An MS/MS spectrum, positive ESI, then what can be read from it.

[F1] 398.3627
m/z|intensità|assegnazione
81.0698|5|C6H9+
82.0739|8|
85.1006|7|C6H13+
86.0955|100|C5H12N+
93.0723|5|
95.0888|13|
105.0677|4|
107.0836|13|
111.1136|7|
114.0708|5|
117.9558|4|
121.0640|7|C8H9O+
124.9656|5|
132.1021|88|C6H14NO2+
133.0943|6|
135.0821|7|
137.0886|4|
141.9760|4|
142.0773|7|
144.0934|8|
145.0977|6|
159.1176|8|
160.0908|4|
163.1474|4|C12H19+
165.1346|5|
181.0865|5|
195.1150|5|
217.1618|5|
220.2190|4|
221.0032|5|
291.2685|9|
298.2685|4|
332.8125|5|
352.3659|9|
371.3403|4|
396.4264|5|
Result: Ion C24H48NO3+, likely [M+H]+ of C24H47NO3; structure open. Estimated probability 0.94. Elutes at 467 s.
Chance of each structure for C24H47NO3 [M+H]+: 4-methyl-2-(octadecanoylamino)pentanoic acid, CCCCCCCCCCCCCCCCCC(=O)NC(CC(C)C)C(=O)O (0.30); 2-(octadecanoylamino)hexanoic acid, CCCCCCCCCCCCCCCCCC(=O)NC(CCCC)C(=O)O (0.25); 3-methyl-2-(octadecanoylamino)pentanoic acid, CCCCCCCCCCCCCCCCCC(=O)NC(C(=O)O)C(C)CC (0.04); not listed (0.41)

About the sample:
Sample origin: Homo sapiens
MS platform: maXis
Preparation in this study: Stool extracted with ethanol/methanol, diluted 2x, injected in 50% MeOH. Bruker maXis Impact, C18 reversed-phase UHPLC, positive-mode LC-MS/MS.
Clinical group: vaginal birth
Treatment: antibiotic use within <6 months
Extract: 90% EtOH
Material: stool
Project: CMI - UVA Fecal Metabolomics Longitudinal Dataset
Keywords: CMI, GNPS, Fecal, Metabolomics
